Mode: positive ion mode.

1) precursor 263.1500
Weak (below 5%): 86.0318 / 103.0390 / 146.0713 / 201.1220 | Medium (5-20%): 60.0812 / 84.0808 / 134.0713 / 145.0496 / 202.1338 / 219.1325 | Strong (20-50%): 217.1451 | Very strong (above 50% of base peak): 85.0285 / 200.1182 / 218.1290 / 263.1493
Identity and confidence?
Best ion formula, uncertain: C13H19N4O2+. RT = 0.4 min.
Peaks: 60.0812 = C3H10N+ | 84.0808 = C5H10N+ | 85.0285 = C4H5O2+ | 134.0713 = C7H8N3+ | 146.0713 = C8H8N3+ | 200.1182 = C12H14N3+ | 202.1338 = C12H16N3+ | 217.1451 = C12H17N4+ | 218.1290 = C12H16N3O+ | 263.1493 = precursor

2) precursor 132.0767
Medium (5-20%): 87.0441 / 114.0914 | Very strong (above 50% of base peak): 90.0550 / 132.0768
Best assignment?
Ion formula C4H10N3O2+; adduct and structure open. Likely class: Carboxylic acids and derivatives. RT = 0.3 min.
Peaks: 90.0550 = C3H8NO2+ | 132.0768 = precursor

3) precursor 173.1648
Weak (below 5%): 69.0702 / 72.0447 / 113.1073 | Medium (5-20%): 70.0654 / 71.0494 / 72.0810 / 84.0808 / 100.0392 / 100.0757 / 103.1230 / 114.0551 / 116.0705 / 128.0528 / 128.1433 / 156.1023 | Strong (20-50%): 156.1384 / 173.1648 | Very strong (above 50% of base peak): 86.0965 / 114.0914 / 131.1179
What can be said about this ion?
C9H21N2O+; most likely C9H20N2O as [M+H]+. No structure assigned. Likely class: Carboximidic acids and derivatives. RT = 0.5 min.
Peaks: 69.0702 = C5H9+ | 70.0654 = C4H8N+ | 71.0494 = C4H7O+ | 72.0447 = C3H6NO+ | 72.0810 = C4H10N+ | 84.0808 = C5H10N+ | 86.0965 = C5H12N+ | 100.0757 = C5H10NO+ | 103.1230 = C5H15N2+ | 113.1073 = C6H13N2+ | 114.0914 = C6H12NO+ | 128.1433 = C8H18N+ | 131.1179 = C6H15N2O+ | 156.1384 = C9H18NO+ | 173.1648 = precursor
Structure candidates for C9H20N2O [M+H]+, most likely first: N-(5-aminopentyl)butanamide, CCCC(=O)NCCCCCN (in silico): 0.10 | N-(5-aminopentyl)-2-methylpropanamide, CC(C)C(=O)NCCCCCN: 0.09 | other: 0.81

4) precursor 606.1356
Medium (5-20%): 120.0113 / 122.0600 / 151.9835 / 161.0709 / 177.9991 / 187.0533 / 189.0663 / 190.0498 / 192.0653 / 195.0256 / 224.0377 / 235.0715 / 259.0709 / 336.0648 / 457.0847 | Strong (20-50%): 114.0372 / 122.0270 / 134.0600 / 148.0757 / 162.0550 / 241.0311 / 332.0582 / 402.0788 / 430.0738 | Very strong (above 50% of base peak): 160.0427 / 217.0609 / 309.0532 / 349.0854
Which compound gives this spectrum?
C22H32N5O9S3+; most likely C22H31N5O9S3 as [M+H]+. No structure assigned. Likely class: Carboxylic acids and derivatives. RT = 0.5 min.
Peaks: 114.0372 = C5H8NS+ | 120.0113 = C3H6NO2S+ | 122.0270 = C3H8NO2S+ | 122.0600 = C7H8NO+ | 134.0600 = C8H8NO+ | 148.0757 = C9H10NO+ | 160.0427 = C6H10NO2S+ | 161.0709 = C9H9N2O+ | 162.0550 = C9H8NO2+ | 189.0663 = C10H9N2O2+ | 190.0498 = C10H8NO3+ | 192.0653 = C10H10NO3+ | 224.0377 = C10H10NO3S+ | 235.0715 = C11H11N2O4+ | 402.0788 = C15H20N3O6S2+ | 457.0847 = C17H21N4O7S2+
Structure candidates for C22H31N5O9S3 [M+H]+, most likely first: CC1(C)SC(C(NC(=O)C(N)c2ccc(O)cc2)C(=O)NC(CSSCC(N)C(=O)O)C(=O)O)NC1C(=O)O (in silico): 0.21 | other: 0.79

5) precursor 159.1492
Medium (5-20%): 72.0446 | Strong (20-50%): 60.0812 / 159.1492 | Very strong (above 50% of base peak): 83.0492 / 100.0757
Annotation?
Ion formula C8H19N2O+; adduct and structure open. RT = 0.2 min.
Peaks: 60.0812 = C3H10N+ | 72.0446 = C3H6NO+ | 83.0492 = C5H7O+ | 100.0757 = C5H10NO+ | 159.1492 = precursor
Structure candidates for C8H19N2O [M]+, most likely first: (5-amino-5-oxopentyl)-trimethylazanium, C[N+](C)(C)CCCCC(N)=O: 0.16 | CC(CC(N)=O)C[N+](C)(C)C (in silico): 0.15 | (5-amino-5-oxopentan-2-yl)-trimethylazanium, CC(CCC(N)=O)[N+](C)(C)C: 0.09 | other: 0.60

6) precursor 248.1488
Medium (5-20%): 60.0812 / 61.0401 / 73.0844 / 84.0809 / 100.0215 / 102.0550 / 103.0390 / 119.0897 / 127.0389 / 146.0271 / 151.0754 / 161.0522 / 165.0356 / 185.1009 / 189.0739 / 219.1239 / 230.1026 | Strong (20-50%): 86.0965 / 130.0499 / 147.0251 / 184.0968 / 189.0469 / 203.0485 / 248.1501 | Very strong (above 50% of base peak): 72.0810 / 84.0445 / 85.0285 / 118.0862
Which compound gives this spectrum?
CAR 4:0;O, C11H21NO5, [M+H]+; acylcarnitine by its class-specific fragments. RT = 0.4 min.
Peaks: 60.0812 = C3H10N+ | 72.0810 = C4H10N+ | 84.0445 = C4H6NO+ | 84.0809 = C5H10N+ | 85.0285 = C4H5O2+ | 86.0965 = C5H12N+ | 102.0550 = C4H8NO2+ | 103.0390 = C4H7O3+ | 118.0862 = C5H12NO2+ | 127.0389 = C6H7O3+ | 130.0499 = C5H8NO3+ | 151.0754 = C9H11O2+ | 184.0968 = C9H14NO3+ | 248.1501 = precursor

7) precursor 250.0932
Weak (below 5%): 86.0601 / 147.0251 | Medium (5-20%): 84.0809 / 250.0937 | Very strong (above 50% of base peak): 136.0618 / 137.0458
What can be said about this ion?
C10H12N5O3+; most likely C10H11N5O3 as [M+H]+. No structure assigned. RT = 0.5 min.
Peaks: 86.0601 = C4H8NO+ | 136.0618 = C5H6N5+ | 137.0458 = C5H5N4O+ | 250.0937 = precursor
Structure candidates for C10H11N5O3 [M+H]+, most likely first: Nc1ncnc2c1ncn2C1OC(CO)C2OC21: 0.11 | Nc1ncnc2c1ncn2C1C=C(O)C(CO)O1 (in silico): 0.07 | Nc1ncnc2c1ncn2C1OC(CO)=CC1O: 0.06 | 2-(6-aminopurin-9-yl)-5-methylideneoxolane-3,4-diol, C=C1OC(n2cnc3c(N)ncnc32)C(O)C1O: 0.03 | other: 0.73

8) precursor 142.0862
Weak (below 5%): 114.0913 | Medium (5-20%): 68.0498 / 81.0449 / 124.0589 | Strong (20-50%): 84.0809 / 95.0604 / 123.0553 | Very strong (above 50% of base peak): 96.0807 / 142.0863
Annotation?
Ion formula C7H12NO2+; adduct and structure open. Likely class: Carboxylic acids and derivatives. RT = 0.3 min.
Peaks: 68.0498 = C4H6N+ | 84.0809 = C5H10N+ | 96.0807 = C6H10N+ | 114.0913 = C6H12NO+ | 142.0863 = precursor

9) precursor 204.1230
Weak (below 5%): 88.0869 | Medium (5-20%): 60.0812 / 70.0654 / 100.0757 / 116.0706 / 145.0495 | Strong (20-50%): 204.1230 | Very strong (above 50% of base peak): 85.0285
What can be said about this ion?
Level 3: C9H18NO4 | [M]+ | Acetylcarnitine or isomer | CC(=O)OC(CC(=O)O)C[N+](C)(C)C Shorthand CAR 2:0. Compound class: Fatty Acyls. RT = 0.3 min.
Peaks: 60.0812 = C3H10N+ | 85.0285 = C4H5O2+ | 145.0495 = C6H9O4+ | 204.1230 = precursor

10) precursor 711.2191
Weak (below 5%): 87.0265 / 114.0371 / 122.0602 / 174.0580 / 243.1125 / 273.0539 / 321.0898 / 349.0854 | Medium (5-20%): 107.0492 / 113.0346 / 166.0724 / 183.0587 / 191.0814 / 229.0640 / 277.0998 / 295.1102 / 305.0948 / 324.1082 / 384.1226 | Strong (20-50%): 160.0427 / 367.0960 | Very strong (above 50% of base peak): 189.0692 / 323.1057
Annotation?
Formula C27H42N4O14S2 ([M+H]+), rings plus double bonds: 9. No structure assigned. RT = 0.5 min.
Peaks: 87.0265 = C4H7S+ | 107.0492 = C7H7O+ | 113.0346 = C4H5N2O2+ | 114.0371 = C5H8NS+ | 122.0602 = C7H8NO+ | 160.0427 = C6H10NO2S+ | 166.0724 = C6H16NS2+ | 174.0580 = C7H12NO2S+ | 183.0587 = C8H11N2OS+ | 191.0814 = C10H11N2O2+

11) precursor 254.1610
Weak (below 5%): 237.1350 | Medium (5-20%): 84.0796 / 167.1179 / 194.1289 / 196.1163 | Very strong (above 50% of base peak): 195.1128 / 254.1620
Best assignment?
Ion formula C11H20N5O2+; adduct and structure open. Likely class: Carboxylic acids and derivatives. RT = 0.4 min.
Peaks: 167.1179 = C9H15N2O+ | 194.1289 = C10H16N3O+ | 195.1128 = C10H15N2O2+ | 237.1350 = C11H17N4O2+ | 254.1620 = precursor

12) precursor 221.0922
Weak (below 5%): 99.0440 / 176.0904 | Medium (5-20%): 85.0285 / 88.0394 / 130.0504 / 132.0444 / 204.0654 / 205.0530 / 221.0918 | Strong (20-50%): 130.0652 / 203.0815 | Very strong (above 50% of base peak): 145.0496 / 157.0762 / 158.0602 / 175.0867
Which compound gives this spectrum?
C11H13N2O3+; most likely C11H12N2O3 as [M+H]+. No structure assigned. RT = 0.4 min.
Peaks: 85.0285 = C4H5O2+ | 88.0394 = C3H6NO2+ | 99.0440 = C5H7O2+ | 130.0504 = C5H8NO3+ | 130.0652 = C9H8N+ | 132.0444 = C8H6NO+ | 157.0762 = C10H9N2+ | 158.0602 = C10H8NO+ | 175.0867 = C10H11N2O+ | 203.0815 = C11H11N2O2+ | 204.0654 = C11H10NO3+ | 221.0918 = precursor
Structure candidates for C11H12N2O3 [M+H]+, most likely first: Oxindolylalanine, NC(CC1C(=O)Nc2ccccc21)C(=O)O: 0.33 | O=C(O)C1CC2(O)c3ccccc3NC2N1: 0.12 | O=CC1CC2(O)c3ccccc3NC2(O)N1: 0.05 | other: 0.50

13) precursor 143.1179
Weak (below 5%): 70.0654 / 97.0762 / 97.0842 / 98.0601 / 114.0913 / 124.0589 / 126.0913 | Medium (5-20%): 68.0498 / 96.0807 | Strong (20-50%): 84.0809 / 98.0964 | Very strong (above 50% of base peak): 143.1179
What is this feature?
Ion formula C7H15N2O+; adduct and structure open. RT = 0.3 min.
Peaks: 68.0498 = C4H6N+ | 70.0654 = C4H8N+ | 84.0809 = C5H10N+ | 96.0807 = C6H10N+ | 97.0762 = C5H9N2+ | 98.0601 = C5H8NO+ | 98.0964 = C6H12N+ | 114.0913 = C6H12NO+ | 126.0913 = C7H12NO+ | 143.1179 = precursor

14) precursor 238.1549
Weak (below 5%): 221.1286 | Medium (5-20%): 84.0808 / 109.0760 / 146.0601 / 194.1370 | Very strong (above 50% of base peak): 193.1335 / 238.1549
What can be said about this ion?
Ion formula C12H20N3O2+; adduct and structure open. Likely class: Carboxylic acids and derivatives. RT = 0.4 min.
Peaks: 84.0808 = C5H10N+ | 109.0760 = C6H9N2+ | 146.0601 = C9H8NO+ | 193.1335 = C11H17N2O+ | 221.1286 = C12H17N2O2+ | 238.1549 = precursor

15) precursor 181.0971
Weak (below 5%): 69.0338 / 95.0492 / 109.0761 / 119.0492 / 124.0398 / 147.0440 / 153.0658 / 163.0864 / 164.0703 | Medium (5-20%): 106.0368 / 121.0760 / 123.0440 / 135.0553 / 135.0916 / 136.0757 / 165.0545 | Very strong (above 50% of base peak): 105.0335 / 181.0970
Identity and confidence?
Ion formula C9H13N2O2+; adduct and structure open. RT = 0.4 min.
Peaks: 69.0338 = C4H5O+ | 95.0492 = C6H7O+ | 105.0335 = C7H5O+ | 109.0761 = C6H9N2+ | 119.0492 = C8H7O+ | 121.0760 = C7H9N2+ | 123.0440 = C7H7O2+ | 124.0398 = C6H6NO2+ | 135.0553 = C7H7N2O+ | 135.0916 = C8H11N2+ | 136.0757 = C8H10NO+ | 153.0658 = C7H9N2O2+ | 163.0864 = C9H11N2O+ | 164.0703 = C9H10NO2+ | 181.0970 = precursor

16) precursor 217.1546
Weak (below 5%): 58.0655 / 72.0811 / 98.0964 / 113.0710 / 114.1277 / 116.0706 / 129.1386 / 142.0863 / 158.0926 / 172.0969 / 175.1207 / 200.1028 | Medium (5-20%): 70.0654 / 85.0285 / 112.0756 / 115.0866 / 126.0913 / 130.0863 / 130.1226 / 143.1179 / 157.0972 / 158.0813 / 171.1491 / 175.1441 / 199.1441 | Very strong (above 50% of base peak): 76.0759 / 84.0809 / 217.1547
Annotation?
Ion formula C10H21N2O3+; adduct and structure open. RT = 0.3 min.
Peaks: 58.0655 = C3H8N+ | 70.0654 = C4H8N+ | 72.0811 = C4H10N+ | 76.0759 = C3H10NO+ | 84.0809 = C5H10N+ | 85.0285 = C4H5O2+ | 98.0964 = C6H12N+ | 112.0756 = C6H10NO+ | 113.0710 = C5H9N2O+ | 114.1277 = C7H16N+ | 115.0866 = C5H11N2O+ | 116.0706 = C5H10NO2+ | 126.0913 = C7H12NO+ | 129.1386 = C7H17N2+ | 130.0863 = C6H12NO2+ | 130.1226 = C7H16NO+ | 142.0863 = C7H12NO2+ | 143.1179 = C7H15N2O+ | 157.0972 = C7H13N2O2+ | 158.0813 = C7H12NO3+ | 171.1491 = C9H19N2O+ | 172.0969 = C8H14NO3+ | 175.1441 = C8H19N2O2+ | 199.1441 = C10H19N2O2+ | 217.1547 = precursor

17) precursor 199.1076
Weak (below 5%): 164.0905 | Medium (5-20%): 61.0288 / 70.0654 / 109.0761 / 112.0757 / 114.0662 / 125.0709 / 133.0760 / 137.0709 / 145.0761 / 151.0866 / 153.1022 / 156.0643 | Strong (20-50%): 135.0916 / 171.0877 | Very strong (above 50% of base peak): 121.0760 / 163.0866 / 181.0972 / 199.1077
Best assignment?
C9H15N2O3+; most likely C9H14N2O3 as [M+H]+. No structure assigned. Likely class: Diazines. RT = 0.5 min.
Peaks: 61.0288 = C2H5O2+ | 70.0654 = C4H8N+ | 109.0761 = C6H9N2+ | 112.0757 = C6H10NO+ | 121.0760 = C7H9N2+ | 125.0709 = C6H9N2O+ | 133.0760 = C8H9N2+ | 135.0916 = C8H11N2+ | 137.0709 = C7H9N2O+ | 145.0761 = C9H9N2+ | 151.0866 = C8H11N2O+ | 153.1022 = C8H13N2O+ | 163.0866 = C9H11N2O+ | 181.0972 = C9H13N2O2+ | 199.1077 = precursor
Structure candidates for C9H14N2O3 [M+H]+, most likely first: 2-Methyl-3-(2',3',4'-trihydroxybutyl)pyrazine, Cc1nccnc1CC(O)C(O)CO: 0.26 | 4-(6-methylpyrazin-2-yl)butane-1,2,3-triol, Cc1cncc(CC(O)C(O)CO)n1: 0.22 | other: 0.52

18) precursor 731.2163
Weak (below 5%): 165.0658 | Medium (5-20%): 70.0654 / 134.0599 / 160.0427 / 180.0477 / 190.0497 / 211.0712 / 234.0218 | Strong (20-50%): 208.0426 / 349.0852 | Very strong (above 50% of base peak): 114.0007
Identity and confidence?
Ion formula C32H39N6O10S2+; adduct and structure open. Likely class: Peptidomimetics. RT = 0.5 min.
Peaks: 70.0654 = C4H8N+ | 114.0007 = C4H4NOS+ | 134.0599 = C8H8NO+ | 160.0427 = C6H10NO2S+ | 165.0658 = C8H9N2O2+ | 180.0477 = C9H10NOS+ | 190.0497 = C10H8NO3+ | 208.0426 = C10H10NO2S+ | 211.0712 = C9H11N2O4+
Structure candidates, most likely first: Amoxicillin, CC1(C)SC2C(NC(=O)C(N)c3ccc(O)cc3)C(=O)N2C1C(=O)O as [2M+H]+: 0.30 | CC1(C)SC(C(NC(=O)C(N)c2ccc(O)cc2)C(=O)NC(C(=O)NC2C(=O)N3C2SC(C)(C)C3C(=O)O)c2ccc(O)cc2)NC1C(=O)O as [M+H]+: 0.05 | other: 0.65

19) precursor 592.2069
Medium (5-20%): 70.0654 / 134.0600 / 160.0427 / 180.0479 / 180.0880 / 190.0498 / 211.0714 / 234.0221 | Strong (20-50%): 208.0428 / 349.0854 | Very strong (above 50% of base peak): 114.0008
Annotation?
Not annotated. RT = 0.5 min

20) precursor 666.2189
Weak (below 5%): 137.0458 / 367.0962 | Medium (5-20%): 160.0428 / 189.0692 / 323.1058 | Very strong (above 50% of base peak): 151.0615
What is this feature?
Unknown. RT = 0.5 min

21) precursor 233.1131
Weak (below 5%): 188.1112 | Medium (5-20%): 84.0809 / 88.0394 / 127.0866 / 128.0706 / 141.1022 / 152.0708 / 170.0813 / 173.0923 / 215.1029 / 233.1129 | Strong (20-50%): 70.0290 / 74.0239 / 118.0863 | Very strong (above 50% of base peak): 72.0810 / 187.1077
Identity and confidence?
C9H17N2O5+; most likely C9H16N2O5 as [M+H]+. No structure assigned. RT = 0.4 min.
Peaks: 70.0290 = C3H4NO+ | 72.0810 = C4H10N+ | 74.0239 = C2H4NO2+ | 84.0809 = C5H10N+ | 88.0394 = C3H6NO2+ | 118.0863 = C5H12NO2+ | 127.0866 = C6H11N2O+ | 128.0706 = C6H10NO2+ | 141.1022 = C7H13N2O+ | 152.0708 = C8H10NO2+ | 170.0813 = C8H12NO3+ | 173.0923 = C7H13N2O3+ | 187.1077 = C8H15N2O3+ | 215.1029 = C9H15N2O4+ | 233.1129 = precursor
Structure candidates for C9H16N2O5 [M+H]+, most likely first: CC(C)C(NC(=O)CC(N)C(=O)O)C(=O)O: 0.46 | Aspartyl-Valine, CC(C)C(NC(=O)C(N)CC(=O)O)C(=O)O: 0.17 | other: 0.37

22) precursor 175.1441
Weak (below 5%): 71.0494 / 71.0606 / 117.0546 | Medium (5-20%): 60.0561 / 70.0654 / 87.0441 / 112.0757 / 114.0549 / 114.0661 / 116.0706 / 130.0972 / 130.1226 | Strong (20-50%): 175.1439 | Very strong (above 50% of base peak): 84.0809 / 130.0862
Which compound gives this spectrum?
Ion formula C8H19N2O2+; adduct and structure open. Likely class: Carboxylic acids and derivatives. Co-elutes with scan 16, which gives this ion as a fragment: possibly formed in the source. RT = 0.3 min.
Peaks: 70.0654 = C4H8N+ | 71.0494 = C4H7O+ | 71.0606 = C3H7N2+ | 84.0809 = C5H10N+ | 87.0441 = C4H7O2+ | 112.0757 = C6H10NO+ | 116.0706 = C5H10NO2+ | 130.0862 = C6H12NO2+ | 130.1226 = C7H16NO+ | 175.1439 = precursor

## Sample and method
Organism or sample type: Homo sapiens
Instrument: Q Exactive
Preparation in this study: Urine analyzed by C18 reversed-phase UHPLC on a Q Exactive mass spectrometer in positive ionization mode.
Material: urine
Method: C18 RP-UHPLC positive mode, Q Exactive
Clinical group: healthy
Project: SEED Grants - - Urine
